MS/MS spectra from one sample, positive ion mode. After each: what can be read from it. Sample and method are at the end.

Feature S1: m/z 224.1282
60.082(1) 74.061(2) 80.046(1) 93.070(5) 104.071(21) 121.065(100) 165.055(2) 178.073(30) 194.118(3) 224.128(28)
Ion formula C12H18NO3+; adduct and structure open. Observed at 30 s.
Annotated peaks: 224.128 = precursor; 121.065 = C8H9O+; 104.071 = C4H10NO2+; 93.070 = C7H9+

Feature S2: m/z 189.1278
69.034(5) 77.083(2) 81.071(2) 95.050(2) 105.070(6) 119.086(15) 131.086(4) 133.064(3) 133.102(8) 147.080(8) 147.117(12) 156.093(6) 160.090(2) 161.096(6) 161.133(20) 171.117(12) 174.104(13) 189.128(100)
Ion formula C13H17O+; adduct and structure open. Observed at 150 s.
Annotated peaks: 189.128 = precursor; 174.104 = C12H14O+•; 171.117 = C13H15+ loss of H2O; 161.133 = C12H17+ loss of CO; 161.096 = C11H13O+ loss of C2H4; 156.093 = C12H12+•; 147.117 = C11H15+ loss of C2H2O; 147.080 = C10H11O+ loss of C3H6; 133.102 = C10H13+ loss of C3H4O; 133.064 = C9H9O+ loss of C4H8; 131.086 = C10H11+ loss of C3H6O; 119.086 = C9H11+ loss of C4H6O; 105.070 = C8H9+ loss of C5H8O; 95.050 = C6H7O+ loss of C7H10; 81.071 = C6H9+; 69.034 = C4H5O+

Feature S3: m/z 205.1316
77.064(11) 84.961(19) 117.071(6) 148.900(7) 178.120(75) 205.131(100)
Ion C10H18N2NaO+, likely [M+Na]+ of C10H18N2O; structure open. This ion alone may not settle the call. Observed at 186 s.
Annotated peaks: 205.131 = precursor; 178.120 = C9H17NNaO+ loss of HCN; 117.071 = C9H9+ loss of CH9N2NaO

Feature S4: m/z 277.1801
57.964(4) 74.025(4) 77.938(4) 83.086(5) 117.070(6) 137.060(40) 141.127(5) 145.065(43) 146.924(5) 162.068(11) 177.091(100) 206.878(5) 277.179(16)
Neutral formula C17H26O4 ([M+H-H2O]+); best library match 6-Gingerol, SMILES CCCCCC(O)CC(=O)CCc1ccc(O)c(OC)c1. Observed at 258 s.
Annotated peaks: 277.179 = precursor; 177.091 = C11H13O2+; 162.068 = C10H10O2+•; 145.065 = C10H9O+; 141.127 = C9H17O+; 137.060 = C8H9O2+; 117.070 = C9H9+; 83.086 = C6H11+

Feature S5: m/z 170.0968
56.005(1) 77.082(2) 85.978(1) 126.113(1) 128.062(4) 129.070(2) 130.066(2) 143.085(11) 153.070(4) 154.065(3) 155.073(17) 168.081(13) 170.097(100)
Ion formula C12H12N+; adduct and structure open. Observed at 136 s.
Annotated peaks: 170.097 = precursor; 155.073 = C11H9N+•; 154.065 = C11H8N+ loss of CH4; 153.070 = C12H9+ loss of NH3; 143.085 = C11H11+ loss of HCN; 130.066 = C9H8N+ loss of C3H4; 129.070 = C10H9+ loss of C2H3N; 128.062 = C10H8+•

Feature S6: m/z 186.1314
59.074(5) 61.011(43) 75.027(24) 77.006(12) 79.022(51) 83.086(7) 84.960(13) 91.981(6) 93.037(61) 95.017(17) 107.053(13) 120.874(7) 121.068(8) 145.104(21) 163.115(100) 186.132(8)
Not annotated. Observed at 191 s.

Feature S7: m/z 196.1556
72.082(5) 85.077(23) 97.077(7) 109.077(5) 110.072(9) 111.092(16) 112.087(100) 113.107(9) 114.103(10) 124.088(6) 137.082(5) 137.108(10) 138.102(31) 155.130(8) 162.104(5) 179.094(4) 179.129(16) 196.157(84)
Tentative composition C9H18N5+. Observed at 614 s.
Annotated peaks: 196.157 = precursor; 179.129 = C9H15N4+ loss of NH3; 155.130 = C7H15N4+ loss of C2H3N; 138.102 = C7H12N3+ loss of C2H6N2; 137.108 = C8H13N2+ loss of CH5N3; 137.082 = C6H9N4+ loss of C3H9N; 124.088 = C6H10N3+ loss of C3H8N2; 114.103 = C5H12N3+ loss of C4H6N2; 113.107 = C6H13N2+ loss of C3H5N3; 112.087 = C5H10N3+ loss of C4H8N2; 111.092 = C6H11N2+ loss of C3H7N3; 110.072 = C5H8N3+ loss of C4H10N2; 109.077 = C6H9N2+ loss of C3H9N3; 97.077 = C5H9N2+ loss of C4H9N3; 85.077 = C4H9N2+; 72.082 = C4H10N+

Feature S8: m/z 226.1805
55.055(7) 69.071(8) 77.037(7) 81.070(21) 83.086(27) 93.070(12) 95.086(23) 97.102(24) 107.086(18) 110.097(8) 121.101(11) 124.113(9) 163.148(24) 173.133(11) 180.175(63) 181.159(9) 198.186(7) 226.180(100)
Ion formula C13H24NO2+; adduct and structure open. Observed at 227 s.
Annotated peaks: 226.180 = precursor; 198.186 = C12H24NO+ loss of CO; 181.159 = C12H21O+ loss of CH3NO; 180.175 = C12H22N+ loss of CH2O2; 173.133 = C13H17+ loss of 2 H2O + NH3; 163.148 = C12H19+ loss of CH5NO2; 124.113 = C8H14N+; 121.101 = C9H13+; 110.097 = C7H12N+; 107.086 = C8H11+; 97.102 = C7H13+; 95.086 = C7H11+; 93.070 = C7H9+; 83.086 = C6H11+; 81.070 = C6H9+; 69.071 = C5H9+; 55.055 = C4H7+
Candidates, with the chance of each: 13-amino-13-oxotridecanoic acid, NC(=O)CCCCCCCCCCCC(=O)O as [M+H-H2O]+ (in silico): 9%; azacyclotetradecane-2,14-dione, O=C1CCCCCCCCCCCC(=O)N1 as [M+H]+: 3%; 12-(methylamino)-12-oxododecanoic acid, CNC(=O)CCCCCCCCCCC(=O)O as [M+H-H2O]+: 3%; not listed: 85%

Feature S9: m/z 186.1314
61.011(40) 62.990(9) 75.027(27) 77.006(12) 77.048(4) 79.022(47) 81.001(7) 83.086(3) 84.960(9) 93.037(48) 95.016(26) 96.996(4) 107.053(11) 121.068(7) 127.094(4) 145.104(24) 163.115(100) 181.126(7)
Unknown. Observed at 207 s.

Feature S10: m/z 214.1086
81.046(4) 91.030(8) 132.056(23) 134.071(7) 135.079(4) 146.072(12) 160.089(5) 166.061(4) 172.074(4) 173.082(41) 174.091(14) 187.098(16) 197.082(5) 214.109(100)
Ion formula C11H12N5+; adduct and structure open. Observed at 603 s.
Annotated peaks: 214.109 = precursor; 197.082 = C11H9N4+ loss of NH3; 187.098 = C10H11N4+ loss of HCN; 174.091 = C9H10N4+•; 173.082 = C9H9N4+ loss of C2H3N; 172.074 = C9H8N4+•; 146.072 = C8H8N3+ loss of C3H4N2; 134.071 = C7H8N3+ loss of C4H4N2; 132.056 = C7H6N3+ loss of C4H6N2; 91.030 = C5H3N2+

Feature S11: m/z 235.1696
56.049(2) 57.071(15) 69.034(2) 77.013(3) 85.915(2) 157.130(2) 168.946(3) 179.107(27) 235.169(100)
Ion C15H23O2+, likely [M+H]+ of C15H22O2; structure open. Observed at 318 s.
Annotated peaks: 235.169 = precursor; 179.107 = C11H15O2+ loss of C4H8; 69.034 = C4H5O+; 57.071 = C4H9+
Candidates for C15H22O2 [M+H]+, with the chance of each: 3,5-Ditert-butyl-4-hydroxybenzaldehyde, CC(C)(C)c1cc(C=O)cc(C(C)(C)C)c1O: 46%; 3,5-Di-tert-butylsalicylaldehyde, CC(C)(C)c1cc(C=O)c(O)c(C(C)(C)C)c1: 6%; not listed: 48%

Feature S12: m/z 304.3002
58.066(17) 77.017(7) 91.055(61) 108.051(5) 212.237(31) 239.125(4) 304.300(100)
Ion formula C21H38N+; adduct and structure open. Likely class: Benzene and substituted derivatives. Observed at 312 s.
Annotated peaks: 304.300 = precursor; 212.237 = C14H30N+ loss of C7H8; 91.055 = C7H7+; 58.066 = C3H8N+

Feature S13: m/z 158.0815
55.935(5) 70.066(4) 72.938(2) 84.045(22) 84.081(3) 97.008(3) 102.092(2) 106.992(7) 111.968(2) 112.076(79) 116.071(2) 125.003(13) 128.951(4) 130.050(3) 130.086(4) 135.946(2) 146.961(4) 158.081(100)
Ion formula C7H12NO3+; adduct and structure open. Observed at 32 s.
Annotated peaks: 158.081 = precursor; 130.086 = C6H12NO2+ loss of CO; 130.050 = C5H8NO3+ loss of C2H4; 112.076 = C6H10NO+ loss of CH2O2; 84.045 = C4H6NO+ loss of C3H6O2; 70.066 = C4H8N+ loss of C3H4O3
Candidates, with the chance of each: 2-(ethylamino)pentanedioic acid, CCNC(CCC(=O)O)C(=O)O as [M+H-H2O]+: 10%; 1-ethyl-5-oxopyrrolidine-2-carboxylic acid, CCN1C(=O)CCC1C(=O)O as [M+H]+: 6%; not listed: 84%

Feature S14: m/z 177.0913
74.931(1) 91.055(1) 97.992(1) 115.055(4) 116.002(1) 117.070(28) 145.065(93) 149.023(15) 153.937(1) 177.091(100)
Ion formula C11H13O2+; adduct and structure open. Observed at 258 s.
Annotated peaks: 177.091 = precursor; 145.065 = C10H9O+ loss of CH4O; 117.070 = C9H9+ loss of C2H4O2

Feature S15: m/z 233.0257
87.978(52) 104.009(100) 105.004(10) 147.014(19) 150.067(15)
Not annotated. Observed at 600 s.

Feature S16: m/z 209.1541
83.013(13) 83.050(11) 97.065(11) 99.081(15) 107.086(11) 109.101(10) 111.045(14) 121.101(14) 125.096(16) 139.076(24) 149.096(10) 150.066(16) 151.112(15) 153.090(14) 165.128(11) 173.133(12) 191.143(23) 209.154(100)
Ion formula C13H21O2+; adduct and structure open. Observed at 172 s.
Annotated peaks: 209.154 = precursor; 191.143 = C13H19O+ loss of H2O; 173.133 = C13H17+ loss of 2 H2O; 165.128 = C11H17O+ loss of C2H4O; 151.112 = C10H15O+ loss of C3H6O; 149.096 = C10H13O+ loss of C3H8O; 139.076 = C8H11O2+ loss of C5H10; 125.096 = C8H13O+ loss of C5H8O; 121.101 = C9H13+ loss of C4H8O2; 111.045 = C6H7O2+ loss of C7H14; 109.101 = C8H13+; 107.086 = C8H11+; 99.081 = C6H11O+; 97.065 = C6H9O+; 83.050 = C5H7O+; 83.013 = C4H3O2+

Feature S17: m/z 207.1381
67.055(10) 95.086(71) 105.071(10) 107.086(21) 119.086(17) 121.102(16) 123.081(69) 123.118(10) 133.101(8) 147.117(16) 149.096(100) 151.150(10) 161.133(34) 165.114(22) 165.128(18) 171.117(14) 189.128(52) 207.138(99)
Ion formula C13H19O2+; adduct and structure open. Observed at 141 s.
Annotated peaks: 207.138 = precursor; 189.128 = C13H17O+ loss of H2O; 171.117 = C13H15+ loss of 2 H2O; 165.128 = C11H17O+ loss of C2H2O; 161.133 = C12H17+ loss of CH2O2; 149.096 = C10H13O+ loss of C3H6O; 147.117 = C11H15+ loss of C2H4O2; 133.101 = C10H13+ loss of C3H6O2; 123.118 = C9H15+ loss of C4H4O2; 123.081 = C8H11O+ loss of C5H8O; 121.102 = C9H13+ loss of C4H6O2; 119.086 = C9H11+ loss of C4H8O2; 107.086 = C8H11+; 105.071 = C8H9+; 95.086 = C7H11+; 67.055 = C5H7+

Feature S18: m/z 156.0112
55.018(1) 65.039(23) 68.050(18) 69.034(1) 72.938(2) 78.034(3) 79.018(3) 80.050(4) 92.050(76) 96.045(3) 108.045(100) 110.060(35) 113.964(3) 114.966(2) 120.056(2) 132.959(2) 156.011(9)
[M+H-H2O]+ of C6H7NO3S: Sulfanilic acid, Nc1ccc(S(=O)(=O)O)cc1. Observed at 139 s.
Annotated peaks: 156.011 = precursor; 108.045 = C6H6NO+ loss of OS; 92.050 = C6H6N+ loss of O2S; 80.050 = C5H6N+ loss of CO2S; 68.050 = C4H6N+ loss of C2O2S; 65.039 = C5H5+ loss of CHNO2S
Candidates for C6H7NO3S [M+H-H2O]+, with the chance of each: Sulfanilic acid, Nc1ccc(S(=O)(=O)O)cc1: 99%; not listed: 1%

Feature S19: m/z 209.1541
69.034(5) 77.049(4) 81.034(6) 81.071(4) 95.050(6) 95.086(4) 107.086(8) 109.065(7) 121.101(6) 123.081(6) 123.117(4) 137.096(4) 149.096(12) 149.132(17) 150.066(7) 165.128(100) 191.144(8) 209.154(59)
Ion formula C13H21O2+; adduct and structure open. Observed at 200 s.
Annotated peaks: 209.154 = precursor; 191.144 = C13H19O+ loss of H2O; 165.128 = C11H17O+ loss of C2H4O; 149.132 = C11H17+ loss of C2H4O2; 149.096 = C10H13O+ loss of C3H8O; 137.096 = C9H13O+ loss of C4H8O; 123.117 = C9H15+ loss of C4H6O2; 123.081 = C8H11O+ loss of C5H10O; 121.101 = C9H13+ loss of C4H8O2; 109.065 = C7H9O+; 107.086 = C8H11+; 95.086 = C7H11+; 95.050 = C6H7O+; 81.071 = C6H9+; 81.034 = C5H5O+; 69.034 = C4H5O+

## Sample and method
Organism listed for the study: Homo sapiens
Mass spectrometer: Q Exactive
Sample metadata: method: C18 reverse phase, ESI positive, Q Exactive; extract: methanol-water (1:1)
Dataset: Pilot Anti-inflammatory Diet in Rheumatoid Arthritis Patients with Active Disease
